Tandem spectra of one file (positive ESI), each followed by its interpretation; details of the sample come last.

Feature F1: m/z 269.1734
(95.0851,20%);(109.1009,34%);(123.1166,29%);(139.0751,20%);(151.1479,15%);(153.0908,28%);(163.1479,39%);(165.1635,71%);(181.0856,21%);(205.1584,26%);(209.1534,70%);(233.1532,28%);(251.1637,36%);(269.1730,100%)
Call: Ion formula C15H25O4+; adduct and structure open. Confidence 0.99. Observed at 4.9 min.
Assigned peaks: 95.0851: C7H11+; 109.1009: C8H13+; 123.1166: C9H15+; 139.0751: C8H11O2+; 151.1479: C11H19+; 153.0908: C9H13O2+; 163.1479: C12H19+; 165.1635: C12H21+; 181.0856: C10H13O3+ (loss of C5H12O); 205.1584: C14H21O+ (loss of CH2O2 + H2O); 209.1534: C13H21O2+ (loss of C2H4O2); 233.1532: C15H21O2+ (loss of 2 H2O); 251.1637: C15H23O3+ (loss of H2O); 269.1730: C15H25O4+ (precursor)

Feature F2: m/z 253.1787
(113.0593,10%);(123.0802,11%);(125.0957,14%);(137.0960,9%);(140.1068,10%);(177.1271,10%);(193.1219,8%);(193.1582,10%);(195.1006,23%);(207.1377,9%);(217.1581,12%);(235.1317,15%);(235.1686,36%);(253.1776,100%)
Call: Ion C15H25O3+, likely [M+H]+ of C15H24O3; structure open. Confidence 0.91. Observed at 5.6 min.
Assigned peaks: 113.0593: C6H9O2+; 123.0802: C8H11O+; 125.0957: C8H13O+; 137.0960: C9H13O+; 177.1271: C12H17O+ (loss of C3H8O2); 193.1219: C12H17O2+ (loss of C3H8O); 193.1582: C13H21O+ (loss of C2H4O2); 195.1006: C11H15O3+ (loss of C4H10); 207.1377: C13H19O2+ (loss of C2H6O); 217.1581: C15H21O+ (loss of 2 H2O); 235.1686: C15H23O2+ (loss of H2O); 253.1776: C15H25O3+ (precursor)

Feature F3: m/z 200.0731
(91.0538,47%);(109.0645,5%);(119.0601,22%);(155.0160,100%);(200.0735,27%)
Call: Ion formula C9H14NO2S+; adduct and structure open. Class: Benzene and substituted derivatives. Confidence 1.00. Observed at 6.0 min.
Assigned peaks: 91.0538: C7H7+; 109.0645: C7H9O+ (loss of C2H5NOS); 155.0160: C7H7O2S+ (loss of C2H7N); 200.0735: C9H14NO2S+ (precursor)

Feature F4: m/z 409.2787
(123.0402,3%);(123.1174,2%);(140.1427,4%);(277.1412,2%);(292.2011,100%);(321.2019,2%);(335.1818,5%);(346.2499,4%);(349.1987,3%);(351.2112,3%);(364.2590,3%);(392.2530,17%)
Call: Ion formula probably C21H37N4O4+. Confidence 0.69. Observed at 6.6 min.
Chance of each structure for C21H36N4O4 [M+H]+: CCCCCCCCCC(=O)NC(Cc1cnc[nH]1)C(=O)NC(C(=O)O)C(C)C (in silico) (0.13); other (0.87)
Assigned peaks: 292.2011: C16H26N3O2+; 392.2530: C21H34N3O4+ (loss of NH3)

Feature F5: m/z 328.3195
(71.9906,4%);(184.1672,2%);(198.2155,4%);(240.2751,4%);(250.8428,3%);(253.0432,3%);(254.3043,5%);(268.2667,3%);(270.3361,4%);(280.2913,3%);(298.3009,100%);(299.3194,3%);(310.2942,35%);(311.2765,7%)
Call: No confident match or formula. Observed at 32.7 min.

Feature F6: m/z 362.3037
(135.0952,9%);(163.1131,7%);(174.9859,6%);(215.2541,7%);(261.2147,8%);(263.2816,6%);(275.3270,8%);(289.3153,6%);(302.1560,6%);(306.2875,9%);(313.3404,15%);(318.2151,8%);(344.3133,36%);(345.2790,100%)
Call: Ion formula C23H40NO2+; adduct and structure open. Confidence 0.97. Observed at 34.3 min.
Assigned peaks: 345.2790: C23H37O2+ (loss of NH3)

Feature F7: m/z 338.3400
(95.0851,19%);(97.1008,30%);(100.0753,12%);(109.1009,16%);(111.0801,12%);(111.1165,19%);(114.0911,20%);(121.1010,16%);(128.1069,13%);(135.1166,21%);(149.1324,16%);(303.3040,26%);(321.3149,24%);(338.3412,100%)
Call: [M+H]+ of FA 22:1 amide, C22H43NO. Confidence 0.98. Observed at 38.6 min.
Assigned peaks: 95.0851: C7H11+; 97.1008: C7H13+; 100.0753: C5H10NO+; 109.1009: C8H13+; 111.0801: C7H11O+; 111.1165: C8H15+; 114.0911: C6H12NO+; 121.1010: C9H13+; 128.1069: C7H14NO+; 135.1166: C10H15+; 149.1324: C11H17+; 303.3040: C22H39+ (loss of H2O + NH3); 321.3149: C22H41O+ (loss of NH3); 338.3412: C22H44NO+ (precursor)

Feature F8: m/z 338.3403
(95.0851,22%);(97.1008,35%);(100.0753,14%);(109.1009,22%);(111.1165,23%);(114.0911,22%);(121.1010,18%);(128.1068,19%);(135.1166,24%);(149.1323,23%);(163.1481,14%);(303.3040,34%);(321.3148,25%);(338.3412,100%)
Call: [M+H]+ of FA 22:1 amide, C22H43NO. Confidence 0.98. Observed at 39.7 min.
Assigned peaks: 95.0851: C7H11+; 97.1008: C7H13+; 100.0753: C5H10NO+; 109.1009: C8H13+; 111.1165: C8H15+; 114.0911: C6H12NO+; 121.1010: C9H13+; 128.1068: C7H14NO+; 135.1166: C10H15+; 149.1323: C11H17+; 163.1481: C12H19+; 303.3040: C22H39+ (loss of H2O + NH3); 321.3148: C22H41O+ (loss of NH3); 338.3412: C22H44NO+ (precursor)

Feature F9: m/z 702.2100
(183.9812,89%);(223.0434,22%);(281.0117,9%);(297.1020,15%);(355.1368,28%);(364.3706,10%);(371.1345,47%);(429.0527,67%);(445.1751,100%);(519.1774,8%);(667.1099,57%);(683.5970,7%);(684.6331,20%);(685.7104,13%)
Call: Level 4: C30H34F3N3O13 | [M+H]+. Observed at 40.5 min.
Assigned peaks: 281.0117: C6H8F3O9+; 429.0527: C17H12F3N2O8+

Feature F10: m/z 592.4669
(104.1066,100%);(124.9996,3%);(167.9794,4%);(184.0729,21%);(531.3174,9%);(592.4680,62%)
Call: [M+H]+ of LPC O-24:1, C32H66NO6P. Confidence 0.93. Observed at 41.2 min.
Assigned peaks: 104.1066: C5H14NO+; 184.0729: C5H15NO4P+; 592.4680: C32H67NO6P+ (precursor)

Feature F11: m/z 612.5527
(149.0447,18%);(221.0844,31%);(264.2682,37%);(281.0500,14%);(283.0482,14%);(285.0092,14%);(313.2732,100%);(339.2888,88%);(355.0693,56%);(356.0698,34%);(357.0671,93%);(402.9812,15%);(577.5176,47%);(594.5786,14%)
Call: Formula only (level 4): ion C37H74NO5+; adduct uncertain. Observed at 61.2 min.
Assigned peaks: 149.0447: C5H9O5+; 264.2682: C18H34N+; 313.2732: C19H37O3+; 339.2888: C21H39O3+; 577.5176: C37H69O4+ (loss of H2O + NH3)

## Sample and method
Species: Homo sapiens
Mass spectrometer: LTQ Orbitrap Velos
Method: lipidomics, positive mode
Time: 24 hours
Material: Calu-3 2B4 cells
Treatment: mock infection
Dataset: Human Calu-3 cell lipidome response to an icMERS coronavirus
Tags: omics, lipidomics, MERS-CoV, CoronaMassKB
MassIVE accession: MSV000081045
